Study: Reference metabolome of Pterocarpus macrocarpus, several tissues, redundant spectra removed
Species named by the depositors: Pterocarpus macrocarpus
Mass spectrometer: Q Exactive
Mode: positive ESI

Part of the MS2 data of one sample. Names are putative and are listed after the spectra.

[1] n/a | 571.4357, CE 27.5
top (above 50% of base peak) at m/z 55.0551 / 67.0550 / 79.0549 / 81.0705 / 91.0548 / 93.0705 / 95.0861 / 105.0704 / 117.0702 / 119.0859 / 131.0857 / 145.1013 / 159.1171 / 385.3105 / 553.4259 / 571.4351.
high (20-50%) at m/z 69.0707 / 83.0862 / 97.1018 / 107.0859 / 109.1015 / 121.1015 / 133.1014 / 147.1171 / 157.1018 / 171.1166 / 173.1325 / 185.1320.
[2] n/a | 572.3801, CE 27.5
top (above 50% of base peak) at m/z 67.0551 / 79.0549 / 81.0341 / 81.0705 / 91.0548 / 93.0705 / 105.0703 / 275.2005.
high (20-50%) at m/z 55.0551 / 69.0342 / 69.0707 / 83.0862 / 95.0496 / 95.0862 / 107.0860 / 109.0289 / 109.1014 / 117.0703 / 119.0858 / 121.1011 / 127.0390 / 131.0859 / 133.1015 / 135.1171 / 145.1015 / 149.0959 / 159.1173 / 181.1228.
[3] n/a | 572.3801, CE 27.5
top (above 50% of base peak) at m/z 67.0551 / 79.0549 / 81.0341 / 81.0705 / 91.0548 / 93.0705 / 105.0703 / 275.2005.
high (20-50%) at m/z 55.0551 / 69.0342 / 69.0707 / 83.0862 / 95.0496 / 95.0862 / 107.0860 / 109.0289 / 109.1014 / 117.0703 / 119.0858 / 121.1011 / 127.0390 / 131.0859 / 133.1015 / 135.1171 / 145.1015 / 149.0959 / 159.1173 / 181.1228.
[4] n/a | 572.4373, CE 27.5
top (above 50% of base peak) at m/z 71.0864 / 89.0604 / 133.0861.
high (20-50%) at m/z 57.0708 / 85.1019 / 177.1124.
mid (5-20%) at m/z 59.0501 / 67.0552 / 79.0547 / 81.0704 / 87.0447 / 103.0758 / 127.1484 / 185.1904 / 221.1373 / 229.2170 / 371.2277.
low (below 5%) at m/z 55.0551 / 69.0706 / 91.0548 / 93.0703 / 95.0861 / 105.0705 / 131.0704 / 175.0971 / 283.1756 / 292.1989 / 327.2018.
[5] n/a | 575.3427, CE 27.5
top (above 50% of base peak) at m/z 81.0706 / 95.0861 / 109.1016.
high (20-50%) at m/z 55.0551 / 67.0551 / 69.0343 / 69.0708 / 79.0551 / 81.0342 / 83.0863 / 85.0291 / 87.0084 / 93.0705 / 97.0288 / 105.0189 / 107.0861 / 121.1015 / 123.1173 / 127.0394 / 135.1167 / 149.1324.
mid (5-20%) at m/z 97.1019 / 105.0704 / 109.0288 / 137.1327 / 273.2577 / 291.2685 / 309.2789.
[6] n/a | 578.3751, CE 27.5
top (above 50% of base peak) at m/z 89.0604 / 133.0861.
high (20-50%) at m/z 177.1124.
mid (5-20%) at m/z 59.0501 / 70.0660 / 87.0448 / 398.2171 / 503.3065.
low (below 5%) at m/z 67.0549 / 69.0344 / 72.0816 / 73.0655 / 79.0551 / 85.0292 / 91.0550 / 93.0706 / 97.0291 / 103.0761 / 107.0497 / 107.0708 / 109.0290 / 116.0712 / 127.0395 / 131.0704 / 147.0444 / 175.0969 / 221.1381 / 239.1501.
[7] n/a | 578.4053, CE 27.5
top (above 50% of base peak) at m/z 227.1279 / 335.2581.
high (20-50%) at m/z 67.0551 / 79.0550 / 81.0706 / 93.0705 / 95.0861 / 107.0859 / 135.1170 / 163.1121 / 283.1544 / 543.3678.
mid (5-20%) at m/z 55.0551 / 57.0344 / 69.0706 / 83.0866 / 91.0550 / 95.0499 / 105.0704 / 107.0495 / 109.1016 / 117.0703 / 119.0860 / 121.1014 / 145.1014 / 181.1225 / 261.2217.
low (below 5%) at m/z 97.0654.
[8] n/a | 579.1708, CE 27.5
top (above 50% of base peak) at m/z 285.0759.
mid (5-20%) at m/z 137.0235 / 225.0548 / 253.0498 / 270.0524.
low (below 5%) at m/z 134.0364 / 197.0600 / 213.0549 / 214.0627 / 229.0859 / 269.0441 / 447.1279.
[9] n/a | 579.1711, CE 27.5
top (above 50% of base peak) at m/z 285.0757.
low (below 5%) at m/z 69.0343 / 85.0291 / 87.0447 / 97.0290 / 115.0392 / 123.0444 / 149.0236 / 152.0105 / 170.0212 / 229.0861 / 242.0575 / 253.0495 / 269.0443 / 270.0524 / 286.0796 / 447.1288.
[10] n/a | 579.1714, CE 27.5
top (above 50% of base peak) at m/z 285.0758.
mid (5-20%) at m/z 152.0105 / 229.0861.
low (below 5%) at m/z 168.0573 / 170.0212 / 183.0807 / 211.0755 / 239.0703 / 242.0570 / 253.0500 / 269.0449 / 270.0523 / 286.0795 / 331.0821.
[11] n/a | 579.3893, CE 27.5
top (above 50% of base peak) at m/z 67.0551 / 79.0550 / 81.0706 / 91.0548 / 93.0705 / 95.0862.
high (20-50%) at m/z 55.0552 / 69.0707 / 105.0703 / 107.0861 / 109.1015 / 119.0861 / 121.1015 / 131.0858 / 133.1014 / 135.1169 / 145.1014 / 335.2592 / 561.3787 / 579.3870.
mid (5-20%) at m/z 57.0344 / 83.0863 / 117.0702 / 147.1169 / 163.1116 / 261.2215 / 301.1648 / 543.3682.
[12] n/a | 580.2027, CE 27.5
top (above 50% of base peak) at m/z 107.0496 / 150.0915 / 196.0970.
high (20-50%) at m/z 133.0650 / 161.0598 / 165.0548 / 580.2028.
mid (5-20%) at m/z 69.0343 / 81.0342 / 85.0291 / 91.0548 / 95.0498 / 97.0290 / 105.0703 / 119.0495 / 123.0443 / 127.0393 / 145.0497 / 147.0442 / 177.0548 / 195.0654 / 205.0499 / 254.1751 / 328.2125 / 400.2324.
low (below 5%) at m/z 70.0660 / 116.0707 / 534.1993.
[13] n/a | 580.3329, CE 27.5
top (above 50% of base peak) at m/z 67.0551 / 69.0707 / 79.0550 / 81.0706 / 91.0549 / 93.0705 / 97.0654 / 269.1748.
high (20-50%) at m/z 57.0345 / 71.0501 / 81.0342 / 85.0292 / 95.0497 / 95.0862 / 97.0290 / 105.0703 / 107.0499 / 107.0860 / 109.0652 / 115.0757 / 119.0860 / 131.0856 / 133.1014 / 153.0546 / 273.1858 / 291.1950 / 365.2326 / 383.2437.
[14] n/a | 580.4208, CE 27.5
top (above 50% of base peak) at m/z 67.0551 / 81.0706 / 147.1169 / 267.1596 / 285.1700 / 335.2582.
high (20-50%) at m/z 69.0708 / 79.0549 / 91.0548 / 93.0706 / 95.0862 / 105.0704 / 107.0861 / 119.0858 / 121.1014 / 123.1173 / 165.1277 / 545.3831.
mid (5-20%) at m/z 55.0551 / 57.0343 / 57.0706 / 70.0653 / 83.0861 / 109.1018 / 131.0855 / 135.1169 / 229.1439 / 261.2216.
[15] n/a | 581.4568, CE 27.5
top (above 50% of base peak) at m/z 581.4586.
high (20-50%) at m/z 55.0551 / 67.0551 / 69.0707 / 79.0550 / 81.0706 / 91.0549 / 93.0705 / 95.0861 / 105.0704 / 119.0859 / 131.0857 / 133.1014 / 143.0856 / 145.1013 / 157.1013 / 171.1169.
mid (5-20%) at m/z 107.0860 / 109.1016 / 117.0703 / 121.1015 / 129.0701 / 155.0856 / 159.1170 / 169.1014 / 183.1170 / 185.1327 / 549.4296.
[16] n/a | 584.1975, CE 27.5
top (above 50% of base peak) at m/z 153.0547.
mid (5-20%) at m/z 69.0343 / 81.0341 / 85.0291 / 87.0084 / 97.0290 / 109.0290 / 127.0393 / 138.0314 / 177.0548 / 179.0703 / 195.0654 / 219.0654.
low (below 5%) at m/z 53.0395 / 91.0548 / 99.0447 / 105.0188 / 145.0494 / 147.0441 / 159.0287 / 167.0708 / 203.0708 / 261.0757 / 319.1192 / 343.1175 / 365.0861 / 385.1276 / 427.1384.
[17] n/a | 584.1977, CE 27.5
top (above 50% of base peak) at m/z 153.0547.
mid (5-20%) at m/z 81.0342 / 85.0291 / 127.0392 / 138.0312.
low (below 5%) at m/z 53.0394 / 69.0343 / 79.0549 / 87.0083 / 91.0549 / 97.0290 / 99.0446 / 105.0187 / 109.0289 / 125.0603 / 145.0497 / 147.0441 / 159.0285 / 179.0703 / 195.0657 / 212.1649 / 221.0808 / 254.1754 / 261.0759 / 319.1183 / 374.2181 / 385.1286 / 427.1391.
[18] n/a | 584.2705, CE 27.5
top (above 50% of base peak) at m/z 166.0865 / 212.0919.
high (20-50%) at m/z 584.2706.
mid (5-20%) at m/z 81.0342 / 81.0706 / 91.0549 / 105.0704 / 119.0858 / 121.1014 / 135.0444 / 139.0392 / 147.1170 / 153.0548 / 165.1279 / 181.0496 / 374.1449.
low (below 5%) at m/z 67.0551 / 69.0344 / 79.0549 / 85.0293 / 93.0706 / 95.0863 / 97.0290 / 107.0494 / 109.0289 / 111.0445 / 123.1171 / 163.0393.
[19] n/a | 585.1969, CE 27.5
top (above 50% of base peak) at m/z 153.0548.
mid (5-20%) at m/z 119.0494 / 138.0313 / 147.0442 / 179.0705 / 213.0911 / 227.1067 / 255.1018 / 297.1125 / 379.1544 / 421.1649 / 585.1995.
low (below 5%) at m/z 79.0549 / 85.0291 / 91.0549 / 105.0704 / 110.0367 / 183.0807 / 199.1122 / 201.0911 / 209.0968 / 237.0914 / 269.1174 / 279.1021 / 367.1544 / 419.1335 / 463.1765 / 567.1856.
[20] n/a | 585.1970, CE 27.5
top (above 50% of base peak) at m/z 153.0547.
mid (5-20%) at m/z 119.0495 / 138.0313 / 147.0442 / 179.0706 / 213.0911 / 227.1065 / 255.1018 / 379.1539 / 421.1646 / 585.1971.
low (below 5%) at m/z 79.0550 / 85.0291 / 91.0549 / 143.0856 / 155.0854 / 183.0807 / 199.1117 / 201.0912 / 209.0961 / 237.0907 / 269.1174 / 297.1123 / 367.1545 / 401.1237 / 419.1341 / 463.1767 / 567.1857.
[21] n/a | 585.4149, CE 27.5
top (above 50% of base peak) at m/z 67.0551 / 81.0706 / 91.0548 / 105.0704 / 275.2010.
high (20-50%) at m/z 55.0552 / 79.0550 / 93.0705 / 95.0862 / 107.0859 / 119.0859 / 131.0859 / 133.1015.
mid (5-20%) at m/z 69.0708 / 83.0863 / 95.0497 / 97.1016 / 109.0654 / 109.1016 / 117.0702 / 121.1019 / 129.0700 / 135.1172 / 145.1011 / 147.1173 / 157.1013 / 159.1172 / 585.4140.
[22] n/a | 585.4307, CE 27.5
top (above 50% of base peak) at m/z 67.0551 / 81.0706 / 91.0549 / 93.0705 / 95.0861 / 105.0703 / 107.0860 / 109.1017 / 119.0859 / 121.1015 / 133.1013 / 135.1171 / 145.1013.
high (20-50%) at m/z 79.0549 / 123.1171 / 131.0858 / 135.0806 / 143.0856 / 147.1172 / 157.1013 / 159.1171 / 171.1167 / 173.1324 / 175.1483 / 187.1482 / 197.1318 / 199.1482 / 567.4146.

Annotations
1 (571.4357): Composition C36H59O5+; not identified further.
Peak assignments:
55.0551 C4H7+
67.0550 C5H7+
69.0707 C5H9+
79.0549 C6H7+
81.0705 C6H9+
83.0862 C6H11+
91.0548 C7H7+
93.0705 C7H9+
95.0861 C7H11+
97.1018 C7H13+
105.0704 C8H9+
107.0859 C8H11+
109.1015 C8H13+
117.0702 C9H9+
119.0859 C9H11+
121.1015 C9H13+
131.0857 C10H11+
133.1014 C10H13+
145.1013 C11H13+
147.1171 C11H15+
157.1018 C12H13+
159.1171 C12H15+
171.1166 C13H15+
173.1325 C13H17+
185.1320 C14H17+
385.3105 C26H41O2+ (loss of C10H18O3)
553.4259 C36H57O4+ (loss of H2O)
571.4351 precursor
2 (572.3801): Likely formula C30H50O9 ([M+NH4]+, ion C30H54NO9+).
Peak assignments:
55.0551 C4H7+
67.0551 C5H7+
69.0342 C4H5O+
69.0707 C5H9+
79.0549 C6H7+
81.0341 C5H5O+
81.0705 C6H9+
83.0862 C6H11+
91.0548 C7H7+
93.0705 C7H9+
95.0496 C6H7O+
95.0862 C7H11+
105.0703 C8H9+
107.0860 C8H11+
109.0289 C6H5O2+
109.1014 C8H13+
117.0703 C9H9+
119.0858 C9H11+
121.1011 C9H13+
127.0390 C6H7O3+
131.0859 C10H11+
133.1015 C10H13+
135.1171 C10H15+
145.1015 C11H13+
149.0959 C10H13O+
159.1173 C12H15+
181.1228 C11H17O2+
275.2005 C18H27O2+
Ranked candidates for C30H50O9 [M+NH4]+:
CCC(O)C(C)C1OC1CC(C)(O)C=CC=C(C)C1OC(=O)CC(O)CCC(C)(O)C(OC(C)=O)CCC1C (0.09)
CCC(O)C(C)(O)C1OC1CC(C)C=CC=C(C)C1OC(=O)CC(O)CCC(C)(O)C(OC(C)=O)CCC1C (0.04)
CCC(O)C(C)C(O)C(O)CC(C)C=CC=C(C)C1OC(=O)CC(O)CCC(C)(O)C(OC(C)=O)C=CC1C (0.03)
none of these (0.84)
3 (572.3801): Likely formula C30H50O9 ([M+NH4]+, ion C30H54NO9+).
Peak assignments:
55.0551 C4H7+
67.0551 C5H7+
69.0342 C4H5O+
69.0707 C5H9+
79.0549 C6H7+
81.0341 C5H5O+
81.0705 C6H9+
83.0862 C6H11+
91.0548 C7H7+
93.0705 C7H9+
95.0496 C6H7O+
95.0862 C7H11+
105.0703 C8H9+
107.0860 C8H11+
109.0289 C6H5O2+
109.1014 C8H13+
117.0703 C9H9+
119.0858 C9H11+
121.1011 C9H13+
127.0390 C6H7O3+
131.0859 C10H11+
133.1015 C10H13+
135.1171 C10H15+
145.1015 C11H13+
149.0959 C10H13O+
159.1173 C12H15+
181.1228 C11H17O2+
275.2005 C18H27O2+
Ranked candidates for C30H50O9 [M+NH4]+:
CCC(O)C(C)C1OC1CC(C)(O)C=CC=C(C)C1OC(=O)CC(O)CCC(C)(O)C(OC(C)=O)CCC1C (0.09)
CCC(O)C(C)(O)C1OC1CC(C)C=CC=C(C)C1OC(=O)CC(O)CCC(C)(O)C(OC(C)=O)CCC1C (0.04)
CCC(O)C(C)C(O)C(O)CC(C)C=CC=C(C)C1OC(=O)CC(O)CCC(C)(O)C(OC(C)=O)C=CC1C (0.03)
none of these (0.84)
4 (572.4373): Likely formula C28H58O10 ([M+NH4]+, ion C28H62NO10+).
Peak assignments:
55.0551 C4H7+
57.0708 C4H9+
59.0501 C3H7O+
67.0552 C5H7+
69.0706 C5H9+
71.0864 C5H11+
79.0547 C6H7+
81.0704 C6H9+
85.1019 C6H13+
87.0447 C4H7O2+
89.0604 C4H9O2+
103.0758 C5H11O2+
127.1484 C9H19+
131.0704 C6H11O3+
133.0861 C6H13O3+
175.0971 C8H15O4+
177.1124 C8H17O4+
185.1904 C12H25O+
229.2170 C14H29O2+
371.2277 C16H35O9+
Ranked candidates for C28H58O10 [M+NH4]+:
CCCCCCCCOCC(C)OCC(C)OCCOCCOCCOCCOCCOCCOCCO (in silico) (0.13)
CCCCCCCCCCOCCOCCOCCOCCOCCOCCOCCOCCOCCO (0.03)
none of these (0.84)
5 (575.3427): Composition C29H51O11+; not identified further.
Peak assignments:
55.0551 C4H7+
67.0551 C5H7+
69.0343 C4H5O+
69.0708 C5H9+
79.0551 C6H7+
81.0342 C5H5O+
81.0706 C6H9+
83.0863 C6H11+
85.0291 C4H5O2+
87.0084 C3H3O3+
93.0705 C7H9+
95.0861 C7H11+
97.0288 C5H5O2+
97.1019 C7H13+
105.0189 C3H5O4+
105.0704 C8H9+
107.0861 C8H11+
109.0288 C6H5O2+
109.1016 C8H13+
121.1015 C9H13+
123.1173 C9H15+
127.0394 C6H7O3+
135.1167 C10H15+
137.1327 C10H17+
149.1324 C11H17+
273.2577 C20H33+
291.2685 C20H35O+
309.2789 C20H37O2+
6 (578.3751): Likely formula C25H52O13 ([M+NH4]+, ion C25H56NO13+). Class: Organooxygen compounds.
Peak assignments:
59.0501 C3H7O+
87.0448 C4H7O2+
89.0604 C4H9O2+
133.0861 C6H13O3+
177.1124 C8H17O4+
221.1381 C10H21O5+
503.3065 C22H47O12+ (loss of C3H9NO)
Ranked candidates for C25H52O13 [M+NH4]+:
COCCOCCOCCOCCOCCOCCOCCOCCOCCOCCOCCOCCO (0.30)
CC(O)COCCOCCOCCOCCOCCOCCOCCOCCOCCOCCOCCO (0.13)
OCCCOCCOCCOCCOCCOCCOCCOCCOCCOCCOCCOCCO (in silico) (0.04)
none of these (0.53)
7 (578.4053): Likely formula C33H52O7 ([M+NH4]+, ion C33H56NO7+).
Peak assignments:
55.0551 C4H7+
57.0344 C3H5O+
67.0551 C5H7+
69.0706 C5H9+
79.0550 C6H7+
81.0706 C6H9+
83.0866 C6H11+
91.0550 C7H7+
93.0705 C7H9+
95.0499 C6H7O+
95.0861 C7H11+
97.0654 C6H9O+
105.0704 C8H9+
107.0495 C7H7O+
107.0859 C8H11+
109.1016 C8H13+
117.0703 C9H9+
119.0860 C9H11+
121.1014 C9H13+
135.1170 C10H15+
145.1014 C11H13+
163.1121 C11H15O+
181.1225 C11H17O2+
227.1279 C12H19O4+
261.2217 C18H29O+
283.1544 C15H23O5+
335.2581 C21H35O3+
8 (579.1708): Composition C27H31O14+; not identified further.
Peak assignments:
137.0235 C7H5O3+
225.0548 C14H9O3+
253.0498 C15H9O4+
270.0524 C15H10O5+•
285.0759 C16H13O5+
9 (579.1711): Likely formula C27H30O14 ([M+H]+, ion C27H31O14+).
Peak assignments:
285.0757 C16H13O5+
447.1288 C22H23O10+ (loss of C5H8O4)
Ranked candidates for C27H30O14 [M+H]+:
Lanceolarin, COc1ccc(-c2coc3cc(OC4OC(COC5OCC(O)(CO)C5O)C(O)C(O)C4O)cc(O)c3c2=O)cc1 (0.07)
COc1ccc(-c2coc3cc(OC4OC(CO)C(O)C(O)C4OC4OCC(O)(CO)C4O)cc(O)c3c2=O)cc1 (0.03)
none of these (0.90)
10 (579.1714): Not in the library, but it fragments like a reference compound (COc1ccc(-c2coc3cc(OC4OC(COC5OCC(O)(CO)C5O)C(O)C(O)C4O)c(OC)cc3c2=O)cc1) offset by -14.0157 = -CH2. Formula C27H30O14, [M+H]+. Reads as one CH2 fewer (demethylated form or lower homolog).
Peak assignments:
183.0807 C13H11O+
211.0755 C14H11O2+
229.0861 C14H13O3+
239.0703 C15H11O3+
253.0500 C15H9O4+
269.0449 C15H9O5+
285.0758 C16H13O5+
11 (579.3893): Composition C33H55O8+; not identified further.
Peak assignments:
55.0552 C4H7+
57.0344 C3H5O+
67.0551 C5H7+
69.0707 C5H9+
79.0550 C6H7+
81.0706 C6H9+
83.0863 C6H11+
91.0548 C7H7+
93.0705 C7H9+
95.0862 C7H11+
105.0703 C8H9+
107.0861 C8H11+
109.1015 C8H13+
117.0702 C9H9+
119.0861 C9H11+
121.1015 C9H13+
131.0858 C10H11+
133.1014 C10H13+
135.1169 C10H15+
145.1014 C11H13+
147.1169 C11H15+
163.1116 C11H15O+
261.2215 C18H29O+
301.1648 C15H25O6+
335.2592 C21H35O3+
543.3682 C33H51O6+ (loss of 2 H2O)
561.3787 C33H53O7+ (loss of H2O)
579.3870 precursor
12 (580.2027): Composition C27H34NO13+; not identified further.
Peak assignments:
69.0343 C4H5O+
70.0660 C4H8N+
81.0342 C5H5O+
85.0291 C4H5O2+
91.0548 C7H7+
95.0498 C6H7O+
97.0290 C5H5O2+
105.0703 C8H9+
107.0496 C7H7O+
116.0707 C5H10NO2+
119.0495 C8H7O+
123.0443 C7H7O2+
127.0393 C6H7O3+
133.0650 C9H9O+
145.0497 C6H9O4+
147.0442 C9H7O2+
150.0915 C9H12NO+
161.0598 C10H9O2+
165.0548 C9H9O3+
177.0548 C10H9O3+
195.0654 C10H11O4+
196.0970 C10H14NO3+
205.0499 C11H9O4+
254.1751 C14H24NO3+
534.1993 C26H32NO11+ (loss of CH2O2)
580.2028 precursor
13 (580.3329): Likely formula C27H46O12 ([M+NH4]+, ion C27H50NO12+).
Peak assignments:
57.0345 C3H5O+
67.0551 C5H7+
69.0707 C5H9+
71.0501 C4H7O+
79.0550 C6H7+
81.0342 C5H5O+
81.0706 C6H9+
85.0292 C4H5O2+
91.0549 C7H7+
93.0705 C7H9+
95.0497 C6H7O+
95.0862 C7H11+
97.0290 C5H5O2+
97.0654 C6H9O+
105.0703 C8H9+
107.0499 C7H7O+
107.0860 C8H11+
109.0652 C7H9O+
115.0757 C6H11O2+
119.0860 C9H11+
131.0856 C10H11+
133.1014 C10H13+
153.0546 C8H9O3+
269.1748 C15H25O4+
273.1858 C18H25O2+
383.2437 C21H35O6+ (loss of C6H15NO6)
14 (580.4208): Likely formula C33H54O7 ([M+NH4]+, ion C33H58NO7+).
Peak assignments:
55.0551 C4H7+
57.0343 C3H5O+
57.0706 C4H9+
67.0551 C5H7+
69.0708 C5H9+
79.0549 C6H7+
81.0706 C6H9+
83.0861 C6H11+
91.0548 C7H7+
93.0706 C7H9+
95.0862 C7H11+
105.0704 C8H9+
107.0861 C8H11+
109.1018 C8H13+
119.0858 C9H11+
121.1014 C9H13+
123.1173 C9H15+
131.0855 C10H11+
135.1169 C10H15+
147.1169 C11H15+
165.1277 C11H17O+
229.1439 C12H21O4+
261.2216 C18H29O+
267.1596 C15H23O4+
285.1700 C15H25O5+
335.2582 C21H35O3+
15 (581.4568): Composition C38H61O4+; not identified further.
Peak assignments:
55.0551 C4H7+
67.0551 C5H7+
69.0707 C5H9+
79.0550 C6H7+
81.0706 C6H9+
91.0549 C7H7+
93.0705 C7H9+
95.0861 C7H11+
105.0704 C8H9+
107.0860 C8H11+
109.1016 C8H13+
117.0703 C9H9+
119.0859 C9H11+
121.1015 C9H13+
129.0701 C10H9+
131.0857 C10H11+
133.1014 C10H13+
143.0856 C11H11+
145.1013 C11H13+
155.0856 C12H11+
157.1013 C12H13+
159.1170 C12H15+
169.1014 C13H13+
171.1169 C13H15+
183.1170 C14H15+
185.1327 C14H17+
581.4586 precursor
16 (584.1975): Likely formula C26H30O14 ([M+NH4]+, ion C26H34NO14+).
Peak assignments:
69.0343 C4H5O+
81.0341 C5H5O+
85.0291 C4H5O2+
87.0084 C3H3O3+
97.0290 C5H5O2+
109.0290 C6H5O2+
127.0393 C6H7O3+
147.0441 C9H7O2+
153.0547 C8H9O3+
177.0548 C10H9O3+
179.0703 C10H11O3+
195.0654 C10H11O4+
219.0654 C12H11O4+
17 (584.1977): Likely formula C26H30O14 ([M+NH4]+, ion C26H34NO14+).
Peak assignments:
69.0343 C4H5O+
81.0342 C5H5O+
85.0291 C4H5O2+
87.0083 C3H3O3+
97.0290 C5H5O2+
109.0289 C6H5O2+
127.0392 C6H7O3+
153.0547 C8H9O3+
179.0703 C10H11O3+
254.1754 C14H24NO3+
427.1391 C23H23O8+ (loss of C3H11NO6)
18 (584.2705): Composition C28H42NO12+; not identified further.
Peak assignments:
67.0551 C5H7+
79.0549 C6H7+
81.0342 C5H5O+
81.0706 C6H9+
85.0293 C4H5O2+
91.0549 C7H7+
105.0704 C8H9+
109.0289 C6H5O2+
111.0445 C6H7O2+
119.0858 C9H11+
121.1014 C9H13+
123.1171 C9H15+
135.0444 C8H7O2+
139.0392 C7H7O3+
147.1170 C11H15+
153.0548 C8H9O3+
163.0393 C9H7O3+
165.1279 C11H17O+
166.0865 C9H12NO2+
181.0496 C9H9O4+
212.0919 C10H14NO4+
374.1449 C16H24NO9+
584.2706 precursor
19 (585.1969): Tentative composition C30H33O12+.
Peak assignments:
91.0549 C7H7+
119.0494 C8H7O+
147.0442 C9H7O2+
153.0548 C8H9O3+
179.0705 C10H11O3+
201.0911 C13H13O2+
213.0911 C14H13O2+
227.1067 C15H15O2+
255.1018 C16H15O3+
297.1125 C18H17O4+
379.1544 C23H23O5+
421.1649 C25H25O6+ (loss of C5H8O6)
585.1995 precursor
20 (585.1970): Tentative composition C30H33O12+.
Peak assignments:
91.0549 C7H7+
119.0495 C8H7O+
138.0313 C7H6O3+•
147.0442 C9H7O2+
153.0547 C8H9O3+
179.0706 C10H11O3+
201.0912 C13H13O2+
213.0911 C14H13O2+
227.1065 C15H15O2+
255.1018 C16H15O3+
297.1123 C18H17O4+
379.1539 C23H23O5+
421.1646 C25H25O6+ (loss of C5H8O6)
585.1971 precursor
21 (585.4149): Composition C36H57O6+; not identified further.
Peak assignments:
55.0552 C4H7+
67.0551 C5H7+
69.0708 C5H9+
79.0550 C6H7+
81.0706 C6H9+
83.0863 C6H11+
91.0548 C7H7+
93.0705 C7H9+
95.0497 C6H7O+
95.0862 C7H11+
97.1016 C7H13+
105.0704 C8H9+
107.0859 C8H11+
109.0654 C7H9O+
109.1016 C8H13+
117.0702 C9H9+
119.0859 C9H11+
121.1019 C9H13+
129.0700 C10H9+
131.0859 C10H11+
133.1015 C10H13+
135.1172 C10H15+
145.1011 C11H13+
147.1173 C11H15+
157.1013 C12H13+
159.1172 C12H15+
275.2010 C18H27O2+
585.4140 precursor
22 (585.4307): C40H56O3, [M+H]+: Antheraxanthin or an isomer (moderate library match). CC(C=CC=C(C)C=CC1=C(C)CC(O)CC1(C)C)=CC=CC=C(C)C=CC=C(C)C=CC12OC1(C)CC(O)CC2(C)C.
Peak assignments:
93.0705 C7H9+
95.0861 C7H11+
105.0703 C8H9+
107.0860 C8H11+
109.1017 C8H13+
119.0859 C9H11+
121.1015 C9H13+
131.0858 C10H11+
133.1013 C10H13+
135.1171 C10H15+
143.0856 C11H11+
145.1013 C11H13+
147.1172 C11H15+
157.1013 C12H13+
159.1171 C12H15+
171.1167 C13H15+
173.1324 C13H17+
175.1483 C13H19+
187.1482 C14H19+
199.1482 C15H19+
